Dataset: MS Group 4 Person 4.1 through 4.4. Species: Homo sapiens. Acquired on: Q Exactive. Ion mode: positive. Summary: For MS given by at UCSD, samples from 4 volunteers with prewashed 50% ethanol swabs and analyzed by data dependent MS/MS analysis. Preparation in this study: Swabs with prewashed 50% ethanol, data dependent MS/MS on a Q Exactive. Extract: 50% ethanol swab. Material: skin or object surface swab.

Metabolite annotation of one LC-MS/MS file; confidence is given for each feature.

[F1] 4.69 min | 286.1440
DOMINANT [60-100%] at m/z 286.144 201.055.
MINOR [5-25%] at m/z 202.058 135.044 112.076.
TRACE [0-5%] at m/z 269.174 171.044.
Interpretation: C17H19NO3, [M+H]+: Piperine or an isomer (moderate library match). O=C(C=CC=Cc1ccc2c(c1)OCO2)N1CCCCC1. Class: Alkaloids and derivatives.
Peak formulas, by exact mass: 112.076 C6H10NO+ (loss of C11H10O2); 135.044 C8H7O2+ (loss of C9H13NO); 171.044 C11H7O2+ (loss of C6H13NO); 201.055 C12H9O3+ (loss of C5H11N); 286.144 precursor

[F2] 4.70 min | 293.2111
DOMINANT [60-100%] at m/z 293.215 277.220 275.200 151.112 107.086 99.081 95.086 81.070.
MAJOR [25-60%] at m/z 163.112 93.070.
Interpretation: Unassigned.

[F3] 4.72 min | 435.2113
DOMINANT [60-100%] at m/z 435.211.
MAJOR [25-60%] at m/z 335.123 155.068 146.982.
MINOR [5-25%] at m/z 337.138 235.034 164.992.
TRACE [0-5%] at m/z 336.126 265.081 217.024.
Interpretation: Level 3: related to the [M+Na]+ ion of a known compound, CCCCOCCOP(=O)(OCCOCCCC)OCCOCCC(C)O, with -H2 (-2.0157 Da). 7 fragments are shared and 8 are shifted. Likely C18H37O8P, observed as [M+Na]+. Reads as two fewer hydrogens (one more ring or double bond). The link is tentative.
Peak formulas, by exact mass: 146.982 C2H5NaO4P+; 155.068 C6H12NaO3+; 164.992 C2H7NaO5P+; 217.024 C6H11NaO5P+; 235.034 C6H13NaO6P+; 335.123 C12H25NaO7P+ (loss of C6H12O); 337.138 C12H27NaO7P+ (loss of C6H10O); 435.211 precursor

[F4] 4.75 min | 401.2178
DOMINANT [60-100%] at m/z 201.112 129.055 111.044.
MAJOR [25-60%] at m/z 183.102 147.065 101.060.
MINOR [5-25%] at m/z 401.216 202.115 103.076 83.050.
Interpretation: Composition C20H33O8+; not identified further. Class: Carboxylic acids and derivatives. Confidence 1.00.
Peak formulas, by exact mass: 83.050 C5H7O+; 101.060 C5H9O2+; 103.076 C5H11O2+; 111.044 C6H7O2+; 129.055 C6H9O3+; 147.065 C6H11O4+; 183.102 C10H15O3+; 201.112 C10H17O4+; 401.216 precursor

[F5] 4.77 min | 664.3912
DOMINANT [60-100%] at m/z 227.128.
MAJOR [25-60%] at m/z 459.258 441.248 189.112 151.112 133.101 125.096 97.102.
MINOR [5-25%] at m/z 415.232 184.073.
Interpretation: C32H58NO13+; most likely C32H54O13 as [M+NH4]+. No structure assigned. Confidence 0.98.
Peak formulas, by exact mass: 97.102 C7H13+; 125.096 C8H13O+; 151.112 C10H15O+; 184.073 C9H12O4+•; 189.112 C9H17O4+; 227.128 C12H19O4+; 415.232 C21H35O8+; 441.248 C23H37O8+; 459.258 C23H39O9+

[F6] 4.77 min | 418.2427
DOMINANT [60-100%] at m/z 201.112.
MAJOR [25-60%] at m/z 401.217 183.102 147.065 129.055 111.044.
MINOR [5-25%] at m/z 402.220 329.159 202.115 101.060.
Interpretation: Ion formula probably C20H36NO8+. Another ion of the same compound would help confirm this. Confidence 0.89.
Peak formulas, by exact mass: 101.060 C5H9O2+; 111.044 C6H7O2+; 129.055 C6H9O3+; 147.065 C6H11O4+; 183.102 C10H15O3+; 201.112 C10H17O4+; 329.159 C16H25O7+ (loss of C4H11NO); 401.217 C20H33O8+ (loss of NH3)

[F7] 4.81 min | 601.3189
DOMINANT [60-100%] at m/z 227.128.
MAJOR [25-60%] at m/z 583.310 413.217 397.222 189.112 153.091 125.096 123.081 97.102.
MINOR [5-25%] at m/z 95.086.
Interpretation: C30H49O12+; most likely C30H48O12 as [M+H]+. No structure assigned. Confidence 0.93.
Peak formulas, by exact mass: 95.086 C7H11+; 97.102 C7H13+; 123.081 C8H11O+; 125.096 C8H13O+; 153.091 C9H13O2+; 189.112 C9H17O4+; 227.128 C12H19O4+; 397.222 C21H33O7+; 413.217 C21H33O8+ (loss of C9H16O4); 583.310 C30H47O11+ (loss of H2O)

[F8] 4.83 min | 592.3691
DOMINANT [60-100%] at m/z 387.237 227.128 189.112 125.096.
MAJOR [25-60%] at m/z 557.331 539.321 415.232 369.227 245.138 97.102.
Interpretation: C29H54NO11+; most likely C29H50O11 as [M+NH4]+. No structure assigned. Confidence 1.00.
Peak formulas, by exact mass: 97.102 C7H13+; 125.096 C8H13O+; 189.112 C9H17O4+; 227.128 C12H19O4+; 245.138 C12H21O5+; 369.227 C20H33O6+; 387.237 C20H35O7+; 415.232 C21H35O8+ (loss of C8H19NO3); 539.321 C29H47O9+ (loss of 2 H2O + NH3); 557.331 C29H49O10+ (loss of H2O + NH3)

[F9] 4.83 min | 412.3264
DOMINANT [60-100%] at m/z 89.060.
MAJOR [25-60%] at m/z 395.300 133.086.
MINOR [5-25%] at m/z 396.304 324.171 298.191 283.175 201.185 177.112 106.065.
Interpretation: C20H46NO7+; most likely C20H42O7 as [M+NH4]+. No structure assigned. Class: Organooxygen compounds. Confidence 0.98.
Structure candidates for C20H42O7 [M+NH4]+, most likely first: CCCCCCCCOCCOCCOCCOCCOCCOCCO: 38%; CCCCC(CC)COCCOCCOCCOCCOCCOCCO: 4%; not listed: 58%
Peak formulas, by exact mass: 89.060 C4H9O2+; 177.112 C8H17O4+; 201.185 C12H25O2+; 283.175 C12H27O7+ (loss of C8H19N); 395.300 C20H43O7+ (loss of NH3)

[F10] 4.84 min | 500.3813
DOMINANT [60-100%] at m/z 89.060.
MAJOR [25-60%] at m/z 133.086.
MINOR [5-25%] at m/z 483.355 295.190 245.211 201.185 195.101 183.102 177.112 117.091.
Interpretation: C24H54NO9+; most likely C24H50O9 as [M+NH4]+. No structure assigned. Class: Organooxygen compounds. Confidence 0.95.
Structure candidates for C24H50O9 [M+NH4]+, most likely first: CCCCCCCCOCCOCCOCCOCCOCCOCCOCCOCCO: 47%; CCCCC(CC)COCCOCCOCCOCCOCCOCCOCCOCCO: 5%; not listed: 48%
Peak formulas, by exact mass: 89.060 C4H9O2+; 117.091 C6H13O2+; 177.112 C8H17O4+; 183.102 C10H15O3+; 195.101 C11H15O3+; 201.185 C12H25O2+; 245.211 C14H29O3+; 483.355 C24H51O9+ (loss of NH3)

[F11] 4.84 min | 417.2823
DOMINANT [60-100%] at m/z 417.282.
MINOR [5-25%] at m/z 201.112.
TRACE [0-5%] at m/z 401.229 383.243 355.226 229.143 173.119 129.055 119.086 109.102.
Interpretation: C20H42NaO7+; most likely C20H42O7 as [M+Na]+. No structure assigned. Class: Organooxygen compounds. Another ion of the same compound would help confirm this. Confidence 0.93.
Peak formulas, by exact mass: 109.102 C8H13+; 119.086 C9H11+; 129.055 C6H9O3+; 201.112 C10H17O4+; 229.143 C12H21O4+ (loss of C8H21NaO3); 417.282 precursor

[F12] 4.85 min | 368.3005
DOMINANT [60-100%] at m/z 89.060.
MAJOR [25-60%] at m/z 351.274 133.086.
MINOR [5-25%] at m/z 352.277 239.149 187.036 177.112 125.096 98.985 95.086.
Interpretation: C18H42NO6+; most likely C18H38O6 as [M+NH4]+. No structure assigned. Class: Organooxygen compounds. Confidence 0.98.
Structure candidates for C18H38O6 [M+NH4]+, most likely first: 3,6,9,12,15-Pentaoxatricosan-1-ol, CCCCCCCCOCCOCCOCCOCCOCCO: 36%; not listed: 64%
Peak formulas, by exact mass: 89.060 C4H9O2+; 95.086 C7H11+; 125.096 C8H13O+; 177.112 C8H17O4+ (loss of C10H25NO2); 239.149 C10H23O6+ (loss of C8H19N); 351.274 C18H39O6+ (loss of NH3)

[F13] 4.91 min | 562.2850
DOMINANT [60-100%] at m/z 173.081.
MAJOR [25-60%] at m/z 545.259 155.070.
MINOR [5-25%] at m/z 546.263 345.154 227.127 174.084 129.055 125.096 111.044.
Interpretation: C26H44NO12+; most likely C26H40O12 as [M+NH4]+. No structure assigned. Confidence 0.77.
Peak formulas, by exact mass: 111.044 C6H7O2+; 125.096 C8H13O+; 129.055 C6H9O3+; 155.070 C8H11O3+; 173.081 C8H13O4+; 227.127 C12H19O4+; 345.154 C16H25O8+; 545.259 C26H41O12+ (loss of NH3)

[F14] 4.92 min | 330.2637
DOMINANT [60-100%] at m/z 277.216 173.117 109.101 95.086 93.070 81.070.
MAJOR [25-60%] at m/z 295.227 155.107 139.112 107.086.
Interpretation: Composition C18H36NO4+; not identified further. Confidence 1.00.
Peak formulas, by exact mass: 81.070 C6H9+; 93.070 C7H9+; 95.086 C7H11+; 107.086 C8H11+; 109.101 C8H13+; 139.112 C9H15O+ (loss of C9H21NO3); 155.107 C9H15O2+ (loss of C9H21NO2); 173.117 C9H17O3+ (loss of C9H19NO); 277.216 C18H29O2+ (loss of 2 H2O + NH3); 295.227 C18H31O3+ (loss of H2O + NH3)

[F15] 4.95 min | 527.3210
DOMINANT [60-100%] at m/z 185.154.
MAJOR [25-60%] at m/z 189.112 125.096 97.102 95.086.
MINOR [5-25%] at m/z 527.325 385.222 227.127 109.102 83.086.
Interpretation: Formula only (level 4): ion C28H47O9+; adduct uncertain.
Peak formulas, by exact mass: 83.086 C6H11+; 95.086 C7H11+; 97.102 C7H13+; 109.102 C8H13+; 125.096 C8H13O+; 185.154 C11H21O2+; 189.112 C9H17O4+; 227.127 C12H19O4+; 385.222 C20H33O7+ (loss of C8H14O2); 527.325 precursor

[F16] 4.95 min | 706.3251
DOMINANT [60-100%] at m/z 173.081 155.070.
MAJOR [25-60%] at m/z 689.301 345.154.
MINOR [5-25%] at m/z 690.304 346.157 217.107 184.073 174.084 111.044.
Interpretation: C32H52NO16+; most likely C32H48O16 as [M+NH4]+. No structure assigned. Confidence 0.94.
Structure candidates for C32H48O16 [M+NH4]+, most likely first: O=C1CCCCC(=O)OCCOC(=O)CCCCC(=O)OCCOC(=O)CCCCC(=O)OCCOC(=O)CCCCC(=O)OCCO1 (in silico): 16%; CC1CC(=O)OC(C)CC(=O)OC(C)CC(=O)OC(C)CC(=O)OC(C)CC(=O)OC(C)CC(=O)OC(C)CC(=O)OC(C)CC(=O)O1: 3%; not listed: 81%
Peak formulas, by exact mass: 111.044 C6H7O2+; 155.070 C8H11O3+; 173.081 C8H13O4+; 217.107 C10H17O5+; 345.154 C16H25O8+; 689.301 C32H49O16+ (loss of NH3)

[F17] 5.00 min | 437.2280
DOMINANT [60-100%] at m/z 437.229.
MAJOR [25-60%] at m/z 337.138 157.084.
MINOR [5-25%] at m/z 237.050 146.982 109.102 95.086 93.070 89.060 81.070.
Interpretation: C18H39NaO8P+; most likely C18H39O8P as [M+Na]+. No structure assigned. Class: Organic phosphoric acids and derivatives. Confidence 0.94.
Structure candidates for C18H39O8P [M+Na]+, most likely first: bis(2-butoxyethyl) 2-(3-hydroxybutoxy)ethyl phosphate, CCCCOCCOP(=O)(OCCOCCCC)OCCOCCC(C)O: 5%; bis(2-butoxyethyl) 2-(4-hydroxybutoxy)ethyl phosphate, CCCCOCCOP(=O)(OCCOCCCC)OCCOCCCCO: 5%; not listed: 90%
Peak formulas, by exact mass: 81.070 C6H9+; 89.060 C4H9O2+; 93.070 C7H9+; 95.086 C7H11+; 109.102 C8H13+; 146.982 C2H5NaO4P+; 157.084 C6H14NaO3+; 237.050 C6H15NaO6P+; 337.138 C12H27NaO7P+ (loss of C6H12O); 437.229 precursor

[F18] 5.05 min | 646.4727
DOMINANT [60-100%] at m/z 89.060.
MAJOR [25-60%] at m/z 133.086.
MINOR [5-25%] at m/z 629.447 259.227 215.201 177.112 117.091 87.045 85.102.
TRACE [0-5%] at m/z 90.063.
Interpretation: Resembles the [M+NH4]+ spectrum of Polidocanol (CCCCCCCCCCCCOCCOCCOCCOCCOCCOCCOCCOCCOCCO, m/z 600.4681); the precursor differs by +CH2O2. (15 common, 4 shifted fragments) Ion C31H68NO12+, neutral C31H64O12. The scaffold is a hypothesis.
Peak formulas, by exact mass: 85.102 C6H13+; 87.045 C4H7O2+; 89.060 C4H9O2+; 117.091 C6H13O2+; 177.112 C8H17O4+; 215.201 C13H27O2+; 259.227 C15H31O3+; 629.447 C31H65O12+ (loss of NH3)

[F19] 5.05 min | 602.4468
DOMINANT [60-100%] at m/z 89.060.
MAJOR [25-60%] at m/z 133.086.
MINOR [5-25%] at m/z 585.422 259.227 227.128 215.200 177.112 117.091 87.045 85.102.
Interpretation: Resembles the [M+NH4]+ spectrum of Polidocanol (CCCCCCCCCCCCOCCOCCOCCOCCOCCOCCOCCOCCOCCO, m/z 600.4681); the precursor differs by +O -CH2. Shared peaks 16, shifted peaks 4. That gives C29H60O11 ([M+NH4]+). Treat the relationship as a lead only.
Peak formulas, by exact mass: 85.102 C6H13+; 87.045 C4H7O2+; 89.060 C4H9O2+; 117.091 C6H13O2+; 177.112 C8H17O4+; 215.200 C13H27O2+; 259.227 C15H31O3+; 585.422 C29H61O11+ (loss of NH3)

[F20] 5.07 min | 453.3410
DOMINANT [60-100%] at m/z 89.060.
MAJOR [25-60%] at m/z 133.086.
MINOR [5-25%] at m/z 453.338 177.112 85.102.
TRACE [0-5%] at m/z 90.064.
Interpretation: Level 3: related to the [M+H]+ ion of Laureth-5, CCCCCCCCCCCCOCCOCCOCCOCCOCCO, with +CH2O2 (+46.0055 Da). (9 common, 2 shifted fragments) Likely C23H48O8, observed as [M+H]+. The scaffold is a hypothesis.
Peak formulas, by exact mass: 85.102 C6H13+; 89.060 C4H9O2+; 177.112 C8H17O4+; 453.338 precursor

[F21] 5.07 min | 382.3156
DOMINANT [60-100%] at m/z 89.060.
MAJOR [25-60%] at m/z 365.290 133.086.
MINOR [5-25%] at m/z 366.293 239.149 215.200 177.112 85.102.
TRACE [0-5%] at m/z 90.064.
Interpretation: C19H44NO6+; most likely C19H40O6 as [M+NH4]+. No structure assigned. Class: Organooxygen compounds. Confidence 1.00.
Structure candidates for C19H40O6 [M+NH4]+, most likely first: 3,6,9,12,15-Pentaoxatetracosan-1-ol, CCCCCCCCCOCCOCCOCCOCCOCCO: 30%; CC(C)CCCCCCOCCOCCOCCOCCOCCO: 5%; CCCCCC(C)CCOCCOCCOCCOCCOCCO: 3%; not listed: 62%
Peak formulas, by exact mass: 85.102 C6H13+; 89.060 C4H9O2+; 177.112 C8H17O4+; 239.149 C10H23O6+ (loss of C9H21N); 365.290 C19H41O6+ (loss of NH3)

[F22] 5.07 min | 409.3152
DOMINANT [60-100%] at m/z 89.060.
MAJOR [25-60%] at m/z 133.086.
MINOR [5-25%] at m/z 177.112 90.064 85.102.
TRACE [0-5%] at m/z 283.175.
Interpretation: C21H45O7+; most likely C21H44O7 as [M+H]+. No structure assigned. Class: Organooxygen compounds. Confidence 0.99.
Structure candidates for C21H44O7 [M+H]+, most likely first: CCCCCCCCCOCCOCCOCCOCCOCCOCCO: 49%; not listed: 51%
Peak formulas, by exact mass: 85.102 C6H13+; 89.060 C4H9O2+; 177.112 C8H17O4+; 283.175 C12H27O7+ (loss of C9H18)

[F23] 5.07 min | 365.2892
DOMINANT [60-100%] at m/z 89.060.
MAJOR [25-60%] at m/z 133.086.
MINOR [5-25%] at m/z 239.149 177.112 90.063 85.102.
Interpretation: C19H41O6+; most likely C19H40O6 as [M+H]+. No structure assigned. Class: Organooxygen compounds. Confidence 0.99.
Structure candidates for C19H40O6 [M+H]+, most likely first: 3,6,9,12,15-Pentaoxatetracosan-1-ol, CCCCCCCCCOCCOCCOCCOCCOCCO: 44%; CCCCCC(C)CCOCCOCCOCCOCCOCCO: 6%; CCCCCCC(C)COCCOCCOCCOCCOCCO: 4%; CC(C)CCCCCCOCCOCCOCCOCCOCCO: 4%; CCC(C)CCCCCOCCOCCOCCOCCOCCO: 3%; not listed: 39%
Peak formulas, by exact mass: 85.102 C6H13+; 89.060 C4H9O2+; 177.112 C8H17O4+ (loss of C11H24O2); 239.149 C10H23O6+ (loss of C9H18)

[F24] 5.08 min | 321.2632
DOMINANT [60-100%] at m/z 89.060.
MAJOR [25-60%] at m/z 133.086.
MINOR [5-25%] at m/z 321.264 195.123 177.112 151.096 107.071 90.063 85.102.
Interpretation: C17H37O5+; most likely C17H36O5 as [M+H]+. No structure assigned. Class: Organooxygen compounds. Confidence 1.00.
Structure candidates for C17H36O5 [M+H]+, most likely first: 2-[2-[2-(2-nonoxyethoxy)ethoxy]ethoxy]ethanol, CCCCCCCCCOCCOCCOCCOCCO: 49%; 2-[2-[2-[2-(7-methyloctoxy)ethoxy]ethoxy]ethoxy]ethanol, CC(C)CCCCCCOCCOCCOCCOCCO: 4%; 2-[2-[2-[2-(2-methyloctoxy)ethoxy]ethoxy]ethoxy]ethanol, CCCCCCC(C)COCCOCCOCCOCCO: 4%; 2-[2-[2-[2-(3-methyloctoxy)ethoxy]ethoxy]ethoxy]ethanol, CCCCCC(C)CCOCCOCCOCCOCCO: 4%; 2-[2-[2-[2-(6-methyloctoxy)ethoxy]ethoxy]ethoxy]ethanol, CCC(C)CCCCCOCCOCCOCCOCCO: 3%; not listed: 36%
Peak formulas, by exact mass: 85.102 C6H13+; 107.071 C4H11O3+; 151.096 C6H15O4+ (loss of C11H22O); 195.123 C8H19O5+ (loss of C9H18); 321.264 precursor

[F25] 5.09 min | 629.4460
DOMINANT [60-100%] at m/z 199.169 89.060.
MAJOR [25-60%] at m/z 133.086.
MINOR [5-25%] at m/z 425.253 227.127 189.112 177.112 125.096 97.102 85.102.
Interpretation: C31H65O12+; most likely C31H64O12 as [M+H]+. No structure assigned. Class: Organooxygen compounds. Confidence 0.94.
Structure candidates for C31H64O12 [M+H]+, most likely first: CCCCCCCCCOCCOCCOCCOCCOCCOCCOCCOCCOCCOCCOCCO: 35%; not listed: 65%
Peak formulas, by exact mass: 85.102 C6H13+; 89.060 C4H9O2+; 97.102 C7H13+; 125.096 C8H13O+; 177.112 C8H17O4+; 189.112 C9H17O4+; 199.169 C12H23O2+; 227.127 C12H19O4+

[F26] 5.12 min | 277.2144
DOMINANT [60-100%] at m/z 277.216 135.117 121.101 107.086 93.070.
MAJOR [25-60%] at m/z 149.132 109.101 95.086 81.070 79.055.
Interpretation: Composition C18H29O2+; not identified further. Confidence 1.00.
Peak formulas, by exact mass: 79.055 C6H7+ (loss of C12H22O2); 81.070 C6H9+ (loss of C12H20O2); 93.070 C7H9+ (loss of C11H20O2); 95.086 C7H11+ (loss of C11H18O2); 107.086 C8H11+ (loss of C10H18O2); 109.101 C8H13+ (loss of C10H16O2); 121.101 C9H13+ (loss of C9H16O2); 135.117 C10H15+ (loss of C8H14O2); 149.132 C11H17+ (loss of C7H12O2); 277.216 precursor

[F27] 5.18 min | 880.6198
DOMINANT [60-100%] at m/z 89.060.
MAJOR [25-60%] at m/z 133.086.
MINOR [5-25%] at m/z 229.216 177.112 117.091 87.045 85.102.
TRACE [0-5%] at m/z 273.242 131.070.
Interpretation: C42H90NO17+; most likely C42H86O17 as [M+NH4]+. No structure assigned. Class: Organooxygen compounds. Confidence 0.95.
Structure candidates for C42H86O17 [M+NH4]+, most likely first: CCCCCCCCCCOCCOCCOCCOCCOCCOCCOCCOCCOCCOCCOCCOCCOCCOCCOCCOCCO: 30%; not listed: 70%
Peak formulas, by exact mass: 85.102 C6H13+; 87.045 C4H7O2+; 89.060 C4H9O2+; 117.091 C6H13O2+; 131.070 C6H11O3+; 177.112 C8H17O4+; 229.216 C14H29O2+; 273.242 C16H33O3+

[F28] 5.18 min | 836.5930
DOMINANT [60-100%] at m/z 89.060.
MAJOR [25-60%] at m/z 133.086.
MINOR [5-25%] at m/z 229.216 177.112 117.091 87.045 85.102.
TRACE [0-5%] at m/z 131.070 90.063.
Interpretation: C40H86NO16+; most likely C40H82O16 as [M+NH4]+. No structure assigned. Class: Organooxygen compounds. Confidence 0.99.
Structure candidates for C40H82O16 [M+NH4]+, most likely first: CCCCCCCCCCOCCOCCOCCOCCOCCOCCOCCOCCOCCOCCOCCOCCOCCOCCOCCO: 43%; not listed: 57%
Peak formulas, by exact mass: 85.102 C6H13+; 87.045 C4H7O2+; 89.060 C4H9O2+; 117.091 C6H13O2+; 131.070 C6H11O3+; 177.112 C8H17O4+; 229.216 C14H29O2+

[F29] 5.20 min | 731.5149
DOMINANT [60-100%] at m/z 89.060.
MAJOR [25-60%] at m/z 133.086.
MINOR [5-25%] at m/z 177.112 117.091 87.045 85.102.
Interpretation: Composition C36H75O14+; not identified further. Class: Organooxygen compounds. Confidence 0.95.
Peak formulas, by exact mass: 85.102 C6H13+; 87.045 C4H7O2+; 89.060 C4H9O2+; 117.091 C6H13O2+; 177.112 C8H17O4+

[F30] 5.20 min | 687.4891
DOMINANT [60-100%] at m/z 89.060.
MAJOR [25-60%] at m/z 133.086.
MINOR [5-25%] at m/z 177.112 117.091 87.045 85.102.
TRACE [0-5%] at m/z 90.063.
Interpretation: Composition C34H71O13+; not identified further. Class: Organooxygen compounds. Confidence 0.96.
Peak formulas, by exact mass: 85.102 C6H13+; 87.045 C4H7O2+; 89.060 C4H9O2+; 117.091 C6H13O2+; 177.112 C8H17O4+

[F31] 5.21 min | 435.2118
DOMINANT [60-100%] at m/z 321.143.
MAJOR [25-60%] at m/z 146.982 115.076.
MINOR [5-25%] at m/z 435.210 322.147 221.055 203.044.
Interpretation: C18H37NaO8P+; most likely C18H37O8P as [M+Na]+. No structure assigned. Class: Organic phosphoric acids and derivatives. Confidence 0.97.
Structure candidates for C18H37O8P [M+Na]+, most likely first: bis(2-butoxyethyl) 2-(4-oxobutoxy)ethyl phosphate, CCCCOCCOP(=O)(OCCOCCCC)OCCOCCCC=O: 11%; CCCCOCCOP(=O)(OCCOCCCC)OCCOC(=O)CCC (in silico): 8%; CCCCOCCOP(=O)(OCCOCCCC)OCCOC(=O)C(C)C (in silico): 3%; not listed: 78%
Peak formulas, by exact mass: 115.076 C6H11O2+; 146.982 C2H5NaO4P+; 203.044 C6H13NaO4P+; 221.055 C6H15NaO5P+; 321.143 C12H27NaO6P+ (loss of C6H10O2); 435.210 precursor

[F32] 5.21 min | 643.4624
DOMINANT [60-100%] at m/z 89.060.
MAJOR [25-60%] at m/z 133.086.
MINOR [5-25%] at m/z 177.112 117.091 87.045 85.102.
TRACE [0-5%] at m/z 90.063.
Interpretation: Composition C32H67O12+; not identified further. Class: Organooxygen compounds. Confidence 0.98.
Peak formulas, by exact mass: 85.102 C6H13+; 87.045 C4H7O2+; 89.060 C4H9O2+; 117.091 C6H13O2+; 177.112 C8H17O4+

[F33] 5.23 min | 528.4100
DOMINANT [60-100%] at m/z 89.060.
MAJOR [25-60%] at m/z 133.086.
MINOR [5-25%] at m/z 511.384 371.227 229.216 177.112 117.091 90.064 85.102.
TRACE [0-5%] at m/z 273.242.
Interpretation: C26H58NO9+; most likely C26H54O9 as [M+NH4]+. No structure assigned. Class: Organooxygen compounds. Confidence 0.94.
Structure candidates for C26H54O9 [M+NH4]+, most likely first: CCCCCCCCCCOCCOCCOCCOCCOCCOCCOCCOCCO: 47%; CC(C)CCCCCCCOCCOCCOCCOCCOCCOCCOCCOCCO: 8%; CCCCCC(CCC)COCCOCCOCCOCCOCCOCCOCCOCCO: 4%; not listed: 41%
Peak formulas, by exact mass: 85.102 C6H13+; 89.060 C4H9O2+; 117.091 C6H13O2+; 177.112 C8H17O4+; 229.216 C14H29O2+; 273.242 C16H33O3+; 371.227 C16H35O9+ (loss of C10H23N); 511.384 C26H55O9+ (loss of NH3)

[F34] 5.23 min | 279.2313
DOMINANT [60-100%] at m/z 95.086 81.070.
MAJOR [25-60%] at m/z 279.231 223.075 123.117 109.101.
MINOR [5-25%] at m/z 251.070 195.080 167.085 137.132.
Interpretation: Composition C18H31O2+; not identified further. Confidence 1.00.
Peak formulas, by exact mass: 81.070 C6H9+ (loss of C12H22O2); 95.086 C7H11+ (loss of C11H20O2); 109.101 C8H13+ (loss of C10H18O2); 123.117 C9H15+ (loss of C9H16O2); 137.132 C10H17+ (loss of C8H14O2); 279.231 precursor

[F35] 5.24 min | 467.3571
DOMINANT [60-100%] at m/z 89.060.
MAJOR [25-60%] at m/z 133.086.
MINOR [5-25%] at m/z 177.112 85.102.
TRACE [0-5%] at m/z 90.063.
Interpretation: Composition C24H51O8+; not identified further. Class: Organooxygen compounds. Confidence 1.00.
Peak formulas, by exact mass: 85.102 C6H13+; 89.060 C4H9O2+; 177.112 C8H17O4+

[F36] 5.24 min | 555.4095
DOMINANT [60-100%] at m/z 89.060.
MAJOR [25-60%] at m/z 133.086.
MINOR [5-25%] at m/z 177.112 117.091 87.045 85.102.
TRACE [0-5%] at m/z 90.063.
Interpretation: Composition C28H59O10+; not identified further. Class: Organooxygen compounds. Confidence 1.00.
Peak formulas, by exact mass: 85.102 C6H13+; 87.045 C4H7O2+; 89.060 C4H9O2+; 117.091 C6H13O2+; 177.112 C8H17O4+

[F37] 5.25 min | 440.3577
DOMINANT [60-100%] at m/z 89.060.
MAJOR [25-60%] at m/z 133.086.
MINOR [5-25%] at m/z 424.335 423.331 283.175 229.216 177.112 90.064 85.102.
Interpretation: C22H50NO7+; most likely C22H46O7 as [M+NH4]+. No structure assigned. Class: Organooxygen compounds. Confidence 1.00.
Structure candidates for C22H46O7 [M+NH4]+, most likely first: CCCCCCCCCCOCCOCCOCCOCCOCCOCCO: 45%; CC(C)CCCCCCCOCCOCCOCCOCCOCCOCCO: 6%; not listed: 49%
Peak formulas, by exact mass: 85.102 C6H13+; 89.060 C4H9O2+; 177.112 C8H17O4+; 229.216 C14H29O2+; 283.175 C12H27O7+ (loss of C10H23N); 423.331 C22H47O7+ (loss of NH3)

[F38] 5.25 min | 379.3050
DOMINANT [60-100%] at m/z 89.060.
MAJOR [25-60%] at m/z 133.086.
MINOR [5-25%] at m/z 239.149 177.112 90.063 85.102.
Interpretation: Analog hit: Laureth-5 | CCCCCCCCCCCCOCCOCCOCCOCCOCCO | [M+H]+ | delta -28.0313 | -C2H4. (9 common, 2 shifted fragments) That gives C20H42O6 ([M+H]+). Probably C2H4 fewer (chain two carbons shorter); the site is not known. The link is tentative.
Peak formulas, by exact mass: 85.102 C6H13+; 89.060 C4H9O2+; 177.112 C8H17O4+; 239.149 C10H23O6+ (loss of C10H20)
